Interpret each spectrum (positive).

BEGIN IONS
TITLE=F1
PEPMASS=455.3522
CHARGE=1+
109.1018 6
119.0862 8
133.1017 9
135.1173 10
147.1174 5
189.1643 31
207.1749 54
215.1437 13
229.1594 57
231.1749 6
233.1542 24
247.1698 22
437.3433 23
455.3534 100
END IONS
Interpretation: The ion is C30H47O3+. Likely class: Prenol lipids. (p = 1.00). Retention time: 5.5 min.
Fragment ions: 109.1018 C8H13+; 119.0862 C9H11+; 135.1173 C10H15+; 147.1174 C11H15+; 189.1643 C14H21+; 207.1749 C14H23O+; 215.1437 C15H19O+; 229.1594 C16H21O+; 231.1749 C16H23O+; 233.1542 C15H21O2+; 247.1698 C16H23O2+; 437.3433 C30H45O2+ (loss of H2O); 455.3534 precursor

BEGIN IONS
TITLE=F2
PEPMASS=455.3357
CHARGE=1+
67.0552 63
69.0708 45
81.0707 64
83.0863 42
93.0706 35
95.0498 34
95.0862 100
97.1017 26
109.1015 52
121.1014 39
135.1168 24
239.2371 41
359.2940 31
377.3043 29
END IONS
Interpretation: Ion C26H47O6+; neutral C26H46O6, RDBE 4; structure open. Retention time: 5.5 min.
Fragment ions: 67.0552 C5H7+; 69.0708 C5H9+; 81.0707 C6H9+; 83.0863 C6H11+; 93.0706 C7H9+; 95.0498 C6H7O+; 95.0862 C7H11+; 97.1017 C7H13+; 109.1015 C8H13+; 121.1014 C9H13+; 135.1168 C10H15+; 239.2371 C16H31O+; 359.2940 C24H39O2+ (loss of C2H8O4); 377.3043 C24H41O3+ (loss of C2H6O3)

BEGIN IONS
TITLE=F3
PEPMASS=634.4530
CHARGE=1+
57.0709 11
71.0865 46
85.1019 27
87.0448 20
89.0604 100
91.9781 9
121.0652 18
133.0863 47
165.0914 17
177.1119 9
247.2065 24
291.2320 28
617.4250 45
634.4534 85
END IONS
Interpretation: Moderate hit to Nonoxynol-9, CCCCCCCCCc1ccc(OCCOCCOCCOCCOCCOCCOCCOCCOCCO)cc1; C33H60O10 as [M+NH4]+. The formula is firmer than the structure. Retention time: 5.2 min.
Fragment ions: 57.0709 C4H9+; 71.0865 C5H11+; 85.1019 C6H13+; 87.0448 C4H7O2+; 89.0604 C4H9O2+; 121.0652 C8H9O+; 165.0914 C10H13O2+; 177.1119 C8H17O4+; 247.2065 C17H27O+; 291.2320 C19H31O2+; 617.4250 C33H61O10+ (loss of NH3); 634.4534 precursor

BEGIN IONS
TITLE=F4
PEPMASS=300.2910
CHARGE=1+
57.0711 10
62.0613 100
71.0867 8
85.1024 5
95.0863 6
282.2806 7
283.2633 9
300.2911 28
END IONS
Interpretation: [M+H]+ of Palmitoylethanolamide (C18H37NO2); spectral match. CCCCCCCCCCCCCCCC(=O)NCCO Shorthand NAE 16:0. Branching and double-bond position are not determined by this spectrum. Retention time: 5.6 min.
Fragment ions: 57.0711 C4H9+; 62.0613 C2H8NO+; 71.0867 C5H11+; 85.1024 C6H13+; 95.0863 C7H11+; 282.2806 C18H36NO+ (loss of H2O); 283.2633 C18H35O2+ (loss of NH3); 300.2911 precursor

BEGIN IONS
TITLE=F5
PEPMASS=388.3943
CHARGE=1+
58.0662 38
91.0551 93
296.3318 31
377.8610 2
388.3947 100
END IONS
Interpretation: [M]+ of C27H50N: N-Benzyldimethylstearyl ammonium, CCCCCCCCCCCCCCCCCC[N+](C)(C)Cc1ccccc1, or an isomer much like it. (p = 0.97). Retention time: 5.6 min.
Candidates for C27H50N [M]+, with the chance of each: N-Benzyldimethylstearyl ammonium, CCCCCCCCCCCCCCCCCC[N+](C)(C)Cc1ccccc1 0.97; something else 0.03
Fragment ions: 58.0662 C3H8N+; 91.0551 C7H7+; 296.3318 C20H42N+ (loss of C7H8); 388.3947 precursor

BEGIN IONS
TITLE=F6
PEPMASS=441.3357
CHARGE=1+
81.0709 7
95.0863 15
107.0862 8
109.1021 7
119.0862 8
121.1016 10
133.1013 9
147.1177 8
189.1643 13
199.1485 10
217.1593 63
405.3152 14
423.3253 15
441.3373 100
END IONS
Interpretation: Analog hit: Asiatic Acid | CC1CCC2(C(=O)O)CCC3(C)C(=CCC4C5(C)CC(O)C(O)C(C)(CO)C5CCC43C)C2C1C | [M+H-H2O]+ | delta -30.0106 | -CH2O. That gives C29H45O3+. The scaffold is a hypothesis. Retention time: 5.4 min.
Fragment ions: 81.0709 C6H9+; 95.0863 C7H11+; 107.0862 C8H11+; 109.1021 C8H13+; 119.0862 C9H11+; 121.1016 C9H13+; 147.1177 C11H15+; 189.1643 C14H21+; 199.1485 C15H19+; 217.1593 C15H21O+; 405.3152 C29H41O+ (loss of 2 H2O); 423.3253 C29H43O2+ (loss of H2O); 441.3373 precursor

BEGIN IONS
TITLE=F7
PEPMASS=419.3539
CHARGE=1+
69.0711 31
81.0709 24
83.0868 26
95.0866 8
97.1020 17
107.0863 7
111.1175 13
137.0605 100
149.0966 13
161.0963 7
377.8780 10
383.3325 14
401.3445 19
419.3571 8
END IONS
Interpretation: Best ion formula, uncertain: C27H47O3+. (p = 0.78). Retention time: 5.3 min.
Fragment ions: 69.0711 C5H9+; 81.0709 C6H9+; 83.0868 C6H11+; 95.0866 C7H11+; 97.1020 C7H13+; 107.0863 C8H11+; 111.1175 C8H15+; 137.0605 C8H9O2+; 149.0966 C10H13O+; 161.0963 C11H13O+; 383.3325 C27H43O+ (loss of 2 H2O); 401.3445 C27H45O2+ (loss of H2O); 419.3571 precursor

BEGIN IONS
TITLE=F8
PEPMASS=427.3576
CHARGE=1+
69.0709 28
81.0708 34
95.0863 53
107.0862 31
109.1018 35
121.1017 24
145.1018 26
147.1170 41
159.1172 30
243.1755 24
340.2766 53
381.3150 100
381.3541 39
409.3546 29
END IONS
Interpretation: The ion is C29H47O2+. (p = 0.96). Retention time: 6.0 min.
Fragment ions: 69.0709 C5H9+; 81.0708 C6H9+; 95.0863 C7H11+; 107.0862 C8H11+; 109.1018 C8H13+; 121.1017 C9H13+; 145.1018 C11H13+; 147.1170 C11H15+; 159.1172 C12H15+; 243.1755 C17H23O+ (loss of C12H24O); 340.2766 C24H36O+•; 381.3150 C27H41O+ (loss of C2H6O); 381.3541 C28H45+ (loss of CH2O2)

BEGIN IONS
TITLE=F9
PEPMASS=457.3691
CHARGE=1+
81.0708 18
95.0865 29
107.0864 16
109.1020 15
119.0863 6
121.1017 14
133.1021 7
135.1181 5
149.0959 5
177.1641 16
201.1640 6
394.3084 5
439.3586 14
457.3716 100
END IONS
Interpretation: The ion is C30H49O3+. (p = 1.00). Retention time: 5.3 min.
Fragment ions: 81.0708 C6H9+; 95.0865 C7H11+; 107.0864 C8H11+; 109.1020 C8H13+; 119.0863 C9H11+; 121.1017 C9H13+; 135.1181 C10H15+; 149.0959 C10H13O+; 177.1641 C13H21+; 201.1640 C15H21+; 439.3586 C30H47O2+ (loss of H2O); 457.3716 precursor

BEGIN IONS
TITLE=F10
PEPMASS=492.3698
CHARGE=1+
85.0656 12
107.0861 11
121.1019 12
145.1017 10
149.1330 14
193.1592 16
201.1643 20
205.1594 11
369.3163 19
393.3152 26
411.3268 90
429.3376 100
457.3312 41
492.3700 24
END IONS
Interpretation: C29H50NO5+; most likely C29H46O5 as [M+NH4]+. No structure assigned. (p = 0.98). Retention time: 5.2 min.
Fragment ions: 85.0656 C5H9O+; 107.0861 C8H11+; 121.1019 C9H13+; 145.1017 C11H13+; 149.1330 C11H17+; 193.1592 C13H21O+; 201.1643 C15H21+; 205.1594 C14H21O+; 369.3163 C26H41O+ (loss of C3H9NO4); 393.3152 C28H41O+ (loss of CH9NO4); 411.3268 C28H43O2+ (loss of CH7NO3); 429.3376 C28H45O3+ (loss of CH5NO2); 457.3312 C29H45O4+ (loss of H2O + NH3); 492.3700 precursor

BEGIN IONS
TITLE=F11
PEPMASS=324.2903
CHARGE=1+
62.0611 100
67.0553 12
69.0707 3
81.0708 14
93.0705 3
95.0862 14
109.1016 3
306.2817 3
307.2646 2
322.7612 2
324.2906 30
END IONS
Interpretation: [M+H]+ of NAE 18:2, C20H37NO2. (p = 0.99). Retention time: 5.3 min.
Fragment ions: 62.0611 C2H8NO+; 67.0553 C5H7+; 81.0708 C6H9+; 95.0862 C7H11+; 324.2906 precursor

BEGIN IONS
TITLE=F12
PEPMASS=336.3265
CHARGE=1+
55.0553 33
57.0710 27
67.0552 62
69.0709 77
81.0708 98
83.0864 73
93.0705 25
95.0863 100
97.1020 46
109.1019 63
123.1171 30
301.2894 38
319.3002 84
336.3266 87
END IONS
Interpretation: The ion is C22H42NO+. (p = 0.99). Retention time: 5.6 min.
Fragment ions: 55.0553 C4H7+; 57.0710 C4H9+; 67.0552 C5H7+; 69.0709 C5H9+; 81.0708 C6H9+; 83.0864 C6H11+; 93.0705 C7H9+; 95.0863 C7H11+; 97.1020 C7H13+; 109.1019 C8H13+; 123.1171 C9H15+; 301.2894 C22H37+ (loss of H2O + NH3); 319.3002 C22H39O+ (loss of NH3); 336.3266 precursor

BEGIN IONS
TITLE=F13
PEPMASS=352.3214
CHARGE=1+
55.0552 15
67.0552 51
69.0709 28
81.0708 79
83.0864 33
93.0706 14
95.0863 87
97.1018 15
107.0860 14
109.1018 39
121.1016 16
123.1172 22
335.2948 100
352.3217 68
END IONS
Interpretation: The ion is C22H42NO2+. (p = 1.00). Retention time: 5.7 min.
Fragment ions: 55.0552 C4H7+; 67.0552 C5H7+; 69.0709 C5H9+; 81.0708 C6H9+; 83.0864 C6H11+; 93.0706 C7H9+; 95.0863 C7H11+; 97.1018 C7H13+; 107.0860 C8H11+; 109.1018 C8H13+; 121.1016 C9H13+; 123.1172 C9H15+; 335.2948 C22H39O2+ (loss of NH3); 352.3217 precursor

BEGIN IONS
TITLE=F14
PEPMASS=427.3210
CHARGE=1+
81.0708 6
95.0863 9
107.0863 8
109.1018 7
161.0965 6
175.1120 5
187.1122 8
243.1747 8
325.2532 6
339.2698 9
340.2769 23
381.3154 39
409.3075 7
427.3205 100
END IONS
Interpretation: The ion is C28H43O3+. (p = 0.99). Retention time: 6.0 min.
Fragment ions: 81.0708 C6H9+; 95.0863 C7H11+; 107.0863 C8H11+; 109.1018 C8H13+; 161.0965 C11H13O+; 175.1120 C12H15O+; 187.1122 C13H15O+; 243.1747 C17H23O+ (loss of C11H20O2); 325.2532 C23H33O+ (loss of C5H10O2); 339.2698 C24H35O+ (loss of C4H8O2); 340.2769 C24H36O+•; 381.3154 C27H41O+ (loss of CH2O2); 427.3205 precursor

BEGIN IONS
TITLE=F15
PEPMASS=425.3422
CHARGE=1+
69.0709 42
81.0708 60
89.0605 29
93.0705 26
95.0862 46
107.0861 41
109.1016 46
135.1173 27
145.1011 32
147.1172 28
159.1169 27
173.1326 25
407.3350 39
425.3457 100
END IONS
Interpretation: The ion is C29H45O2+. (p = 0.90). Retention time: 5.5 min.
Fragment ions: 69.0709 C5H9+; 81.0708 C6H9+; 93.0705 C7H9+; 95.0862 C7H11+; 107.0861 C8H11+; 109.1016 C8H13+; 135.1173 C10H15+; 145.1011 C11H13+; 147.1172 C11H15+; 159.1169 C12H15+; 173.1326 C13H17+; 407.3350 C29H43O+ (loss of H2O); 425.3457 precursor

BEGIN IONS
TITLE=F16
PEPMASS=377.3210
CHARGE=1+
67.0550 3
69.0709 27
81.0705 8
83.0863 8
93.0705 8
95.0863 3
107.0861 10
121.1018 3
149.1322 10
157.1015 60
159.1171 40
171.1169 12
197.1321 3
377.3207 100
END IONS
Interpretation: The ion is C28H41+. (p = 0.99). Retention time: 6.0 min.
Candidates for C28H44O2 [M+H-2H2O]+, with the chance of each: CC1=C(C=CC2=CCCC3(C)C2CCC3C(C)C=CC(C)C(C)C)CC(O)CC1O 0.06; CC(C)C(C)C=CC(C)C1CCC2C3=C(CCC21C)C1(C)CCC(O)CC1(O)C=C3 (in silico) 0.05; something else 0.89
Fragment ions: 67.0550 C5H7+; 69.0709 C5H9+; 81.0705 C6H9+; 83.0863 C6H11+; 93.0705 C7H9+; 95.0863 C7H11+; 107.0861 C8H11+; 121.1018 C9H13+; 149.1322 C11H17+; 157.1015 C12H13+; 159.1171 C12H15+; 171.1169 C13H15+; 197.1321 C15H17+ (loss of C13H24); 377.3207 precursor

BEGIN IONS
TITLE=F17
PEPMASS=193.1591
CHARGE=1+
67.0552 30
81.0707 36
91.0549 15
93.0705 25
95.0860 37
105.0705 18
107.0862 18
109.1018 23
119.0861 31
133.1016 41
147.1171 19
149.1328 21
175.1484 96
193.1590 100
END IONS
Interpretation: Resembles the [M+H-2H2O]+ spectrum of 12-Hydroxy lauric acid (O=C(O)CCCCCCCCCCCO, m/z 181.1587); the precursor differs by +C. That gives C13H21O+. The link is tentative. Retention time: 5.6 min.
Fragment ions: 67.0552 C5H7+ (loss of C8H14O); 81.0707 C6H9+ (loss of C7H12O); 91.0549 C7H7+ (loss of C6H14O); 93.0705 C7H9+ (loss of C6H12O); 95.0860 C7H11+ (loss of C6H10O); 105.0705 C8H9+ (loss of C5H12O); 107.0862 C8H11+ (loss of C5H10O); 109.1018 C8H13+ (loss of C5H8O); 119.0861 C9H11+ (loss of C4H10O); 147.1171 C11H15+ (loss of C2H6O); 149.1328 C11H17+ (loss of C2H4O); 175.1484 C13H19+ (loss of H2O); 193.1590 precursor

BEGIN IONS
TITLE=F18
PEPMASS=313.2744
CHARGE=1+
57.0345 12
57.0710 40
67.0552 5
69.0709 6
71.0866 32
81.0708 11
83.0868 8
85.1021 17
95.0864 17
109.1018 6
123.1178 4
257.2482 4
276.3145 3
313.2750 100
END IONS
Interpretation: The ion is C19H37O3+. (p = 1.00). Retention time: 6.1 min.
Fragment ions: 57.0345 C3H5O+; 57.0710 C4H9+; 67.0552 C5H7+; 69.0709 C5H9+; 71.0866 C5H11+; 81.0708 C6H9+; 83.0868 C6H11+; 85.1021 C6H13+; 95.0864 C7H11+; 109.1018 C8H13+; 123.1178 C9H15+ (loss of C10H22O3); 257.2482 C16H33O2+ (loss of C3H4O); 313.2750 precursor

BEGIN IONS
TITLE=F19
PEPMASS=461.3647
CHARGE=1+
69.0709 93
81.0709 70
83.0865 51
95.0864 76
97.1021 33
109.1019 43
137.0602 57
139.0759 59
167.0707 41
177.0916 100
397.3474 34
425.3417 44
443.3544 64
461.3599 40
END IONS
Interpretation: The ion is C29H49O4+. (p = 0.99). Retention time: 6.0 min.
Fragment ions: 69.0709 C5H9+; 81.0709 C6H9+; 83.0865 C6H11+; 95.0864 C7H11+; 97.1021 C7H13+; 109.1019 C8H13+; 137.0602 C8H9O2+; 139.0759 C8H11O2+; 167.0707 C9H11O3+; 177.0916 C11H13O2+; 397.3474 C28H45O+ (loss of CH2O2 + H2O); 425.3417 C29H45O2+ (loss of 2 H2O); 443.3544 C29H47O3+ (loss of H2O); 461.3599 precursor

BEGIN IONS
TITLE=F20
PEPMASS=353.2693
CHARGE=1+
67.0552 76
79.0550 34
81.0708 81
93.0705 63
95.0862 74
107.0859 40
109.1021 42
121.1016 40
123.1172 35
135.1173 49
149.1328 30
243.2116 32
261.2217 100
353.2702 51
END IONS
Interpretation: [M+H]+ of MG 18:3, C21H36O4. (p = 0.93). Retention time: 5.3 min.
Fragment ions: 67.0552 C5H7+; 79.0550 C6H7+; 81.0708 C6H9+; 93.0705 C7H9+; 95.0862 C7H11+; 107.0859 C8H11+; 109.1021 C8H13+; 121.1016 C9H13+; 123.1172 C9H15+; 135.1173 C10H15+; 149.1328 C11H17+; 243.2116 C18H27+ (loss of C3H10O4); 261.2217 C18H29O+ (loss of C3H8O3); 353.2702 precursor

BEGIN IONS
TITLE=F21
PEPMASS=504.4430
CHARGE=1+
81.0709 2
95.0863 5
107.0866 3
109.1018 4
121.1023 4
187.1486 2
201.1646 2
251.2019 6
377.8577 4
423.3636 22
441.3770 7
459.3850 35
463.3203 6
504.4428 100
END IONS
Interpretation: The ion is C32H58NO3+. (p = 0.97). Retention time: 5.4 min.
Fragment ions: 81.0709 C6H9+; 95.0863 C7H11+; 107.0866 C8H11+; 109.1018 C8H13+; 121.1023 C9H13+; 187.1486 C14H19+; 201.1646 C15H21+; 251.2019 C16H27O2+; 423.3636 C30H47O+ (loss of C2H11NO2); 441.3770 C30H49O2+ (loss of C2H9NO); 459.3850 C30H51O3+ (loss of C2H7N); 504.4428 precursor

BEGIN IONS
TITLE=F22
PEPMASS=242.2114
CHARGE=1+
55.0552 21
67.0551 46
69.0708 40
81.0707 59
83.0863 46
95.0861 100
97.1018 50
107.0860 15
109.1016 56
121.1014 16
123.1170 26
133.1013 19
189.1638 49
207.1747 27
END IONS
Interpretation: The ion is C14H28NO2+. (p = 0.99). Retention time: 5.5 min.
Fragment ions: 55.0552 C4H7+ (loss of C10H21NO2); 67.0551 C5H7+ (loss of C9H21NO2); 69.0708 C5H9+ (loss of C9H19NO2); 81.0707 C6H9+ (loss of C8H19NO2); 83.0863 C6H11+ (loss of C8H17NO2); 95.0861 C7H11+ (loss of C7H17NO2); 97.1018 C7H13+ (loss of C7H15NO2); 107.0860 C8H11+ (loss of C6H17NO2); 109.1016 C8H13+ (loss of C6H15NO2); 121.1014 C9H13+ (loss of C5H15NO2); 123.1170 C9H15+ (loss of C5H13NO2); 189.1638 C14H21+ (loss of 2 H2O + NH3); 207.1747 C14H23O+ (loss of H2O + NH3)

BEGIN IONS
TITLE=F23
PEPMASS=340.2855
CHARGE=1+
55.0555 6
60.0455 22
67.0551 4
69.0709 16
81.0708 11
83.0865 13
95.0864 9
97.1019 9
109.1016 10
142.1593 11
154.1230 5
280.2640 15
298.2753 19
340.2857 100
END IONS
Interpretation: C20H38NO3+; most likely C20H37NO3 as [M+H]+. No structure assigned. Likely class: Fatty Acyls. (p = 0.79). Retention time: 5.4 min.
Fragment ions: 55.0555 C4H7+; 60.0455 C2H6NO+; 67.0551 C5H7+; 69.0709 C5H9+; 81.0708 C6H9+; 83.0865 C6H11+; 95.0864 C7H11+; 97.1019 C7H13+; 109.1016 C8H13+; 142.1593 C9H20N+ (loss of C11H18O3); 154.1230 C9H16NO+ (loss of C11H22O2); 280.2640 C18H34NO+ (loss of C2H4O2); 298.2753 C18H36NO2+ (loss of C2H2O); 340.2857 precursor

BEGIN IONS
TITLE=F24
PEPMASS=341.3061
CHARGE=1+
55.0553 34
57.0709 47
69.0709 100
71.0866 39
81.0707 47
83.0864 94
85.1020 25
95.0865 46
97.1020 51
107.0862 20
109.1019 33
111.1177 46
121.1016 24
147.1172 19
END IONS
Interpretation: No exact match. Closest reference: FA 22:1 ([M+H]+ 339.3258), shifted by +1.9793 (+O -CH2). Formula C21H40O3, [M+H]+. The scaffold is a hypothesis. Retention time: 5.4 min.
Fragment ions: 55.0553 C4H7+; 57.0709 C4H9+; 69.0709 C5H9+; 71.0866 C5H11+; 81.0707 C6H9+; 83.0864 C6H11+; 85.1020 C6H13+; 95.0865 C7H11+; 97.1020 C7H13+; 107.0862 C8H11+; 109.1019 C8H13+; 111.1177 C8H15+; 121.1016 C9H13+

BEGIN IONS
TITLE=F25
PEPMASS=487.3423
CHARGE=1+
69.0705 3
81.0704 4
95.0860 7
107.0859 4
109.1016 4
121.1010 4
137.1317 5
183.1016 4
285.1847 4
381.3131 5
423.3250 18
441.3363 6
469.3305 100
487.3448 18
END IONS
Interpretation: The ion is C30H47O5+. (p = 1.00). Retention time: 5.8 min.
Fragment ions: 81.0704 C6H9+; 95.0860 C7H11+; 107.0859 C8H11+; 109.1016 C8H13+; 121.1010 C9H13+; 285.1847 C19H25O2+; 423.3250 C29H43O2+ (loss of CH2O2 + H2O); 441.3363 C29H45O3+ (loss of CH2O2); 469.3305 C30H45O4+ (loss of H2O); 487.3448 precursor

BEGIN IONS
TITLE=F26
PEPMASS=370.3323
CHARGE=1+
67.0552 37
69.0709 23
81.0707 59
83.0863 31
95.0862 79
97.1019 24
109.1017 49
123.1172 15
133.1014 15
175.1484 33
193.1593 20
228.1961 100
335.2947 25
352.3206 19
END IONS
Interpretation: C22H44NO3+; most likely C22H43NO3 as [M+H]+. No structure assigned. (p = 0.83). Retention time: 5.6 min.
Fragment ions: 67.0552 C5H7+; 69.0709 C5H9+; 81.0707 C6H9+; 83.0863 C6H11+; 95.0862 C7H11+; 97.1019 C7H13+; 109.1017 C8H13+; 123.1172 C9H15+; 175.1484 C13H19+ (loss of C9H25NO3); 193.1593 C13H21O+ (loss of C9H23NO2); 228.1961 C13H26NO2+ (loss of C9H18O); 335.2947 C22H39O2+ (loss of H2O + NH3); 352.3206 C22H42NO2+ (loss of H2O)

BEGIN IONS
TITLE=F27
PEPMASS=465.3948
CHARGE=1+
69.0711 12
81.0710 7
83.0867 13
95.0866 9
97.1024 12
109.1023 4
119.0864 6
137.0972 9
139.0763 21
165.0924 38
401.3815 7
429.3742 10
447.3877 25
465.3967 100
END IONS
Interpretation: The ion is C29H53O4+. (p = 0.95). Retention time: 5.9 min.
Fragment ions: 69.0711 C5H9+; 81.0710 C6H9+; 83.0867 C6H11+; 95.0866 C7H11+; 97.1024 C7H13+; 109.1023 C8H13+; 119.0864 C9H11+; 137.0972 C9H13O+; 139.0763 C8H11O2+; 165.0924 C10H13O2+; 401.3815 C28H49O+ (loss of CH2O2 + H2O); 429.3742 C29H49O2+ (loss of 2 H2O); 447.3877 C29H51O3+ (loss of H2O); 465.3967 precursor

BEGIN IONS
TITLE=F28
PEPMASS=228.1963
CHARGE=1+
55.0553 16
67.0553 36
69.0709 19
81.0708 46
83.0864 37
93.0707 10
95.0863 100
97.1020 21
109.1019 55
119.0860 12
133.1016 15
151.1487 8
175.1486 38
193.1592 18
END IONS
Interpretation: The ion is C13H26NO2+. Likely class: Fatty Acyls. (p = 1.00). Retention time: 5.5 min.
Fragment ions: 55.0553 C4H7+ (loss of C9H19NO2); 67.0553 C5H7+ (loss of C8H19NO2); 69.0709 C5H9+ (loss of C8H17NO2); 81.0708 C6H9+ (loss of C7H17NO2); 83.0864 C6H11+ (loss of C7H15NO2); 93.0707 C7H9+ (loss of C6H17NO2); 95.0863 C7H11+ (loss of C6H15NO2); 97.1020 C7H13+ (loss of C6H13NO2); 109.1019 C8H13+ (loss of C5H13NO2); 119.0860 C9H11+ (loss of C4H15NO2); 151.1487 C11H19+ (loss of C2H7NO2); 175.1486 C13H19+ (loss of 2 H2O + NH3); 193.1592 C13H21O+ (loss of H2O + NH3)

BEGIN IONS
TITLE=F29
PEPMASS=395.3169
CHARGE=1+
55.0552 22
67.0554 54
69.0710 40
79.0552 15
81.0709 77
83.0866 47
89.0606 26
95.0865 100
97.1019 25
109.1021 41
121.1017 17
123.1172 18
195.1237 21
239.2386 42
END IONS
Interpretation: The ion is C24H43O4+. (p = 1.00). Retention time: 5.7 min.
Fragment ions: 55.0552 C4H7+; 67.0554 C5H7+; 69.0710 C5H9+; 79.0552 C6H7+; 81.0709 C6H9+; 83.0866 C6H11+; 95.0865 C7H11+; 97.1019 C7H13+; 109.1021 C8H13+; 121.1017 C9H13+; 123.1172 C9H15+; 239.2386 C16H31O+ (loss of C8H12O3)

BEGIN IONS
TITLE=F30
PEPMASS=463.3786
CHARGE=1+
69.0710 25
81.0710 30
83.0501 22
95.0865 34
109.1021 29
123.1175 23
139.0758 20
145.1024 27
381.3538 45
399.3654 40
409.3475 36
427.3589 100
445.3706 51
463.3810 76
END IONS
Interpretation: C29H51O4+; most likely C29H50O4 as [M+H]+. No structure assigned. (p = 0.87). Retention time: 6.0 min.
Candidates for C29H50O4 [M+H]+, with the chance of each: CCC(CCC(C)C1CCC2C3COC(=O)C4CC(O)C(O)CC4(C)C3CCC12C)C(C)C 0.18; CC(=O)C12OC(C)(CCCC(C)CCCC(C)CCCC(C)C)CCC1(O)C(=O)C(C)=C2C 0.14; Alpha-Tocospiro A, CC(=O)C1(O)C(C)=C(C)C(=O)C12CCC(C)(CCCC(C)CCCC(C)CCCC(C)C)O2 0.04; something else 0.64
Fragment ions: 69.0710 C5H9+; 81.0710 C6H9+; 83.0501 C5H7O+; 95.0865 C7H11+; 109.1021 C8H13+; 123.1175 C9H15+; 139.0758 C8H11O2+; 145.1024 C11H13+; 381.3538 C28H45+ (loss of CH6O4); 399.3654 C28H47O+ (loss of CH2O2 + H2O); 409.3475 C29H45O+ (loss of 3 H2O); 427.3589 C29H47O2+ (loss of 2 H2O); 445.3706 C29H49O3+ (loss of H2O); 463.3810 precursor

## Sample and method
Source: Plumbago aphylla
Instrument: Q Exactive
Extract: ethyl acetate (100%)
Method: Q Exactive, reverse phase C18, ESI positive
Material: leaves
Data set: sdiv ecometabolomics toydataset
MassIVE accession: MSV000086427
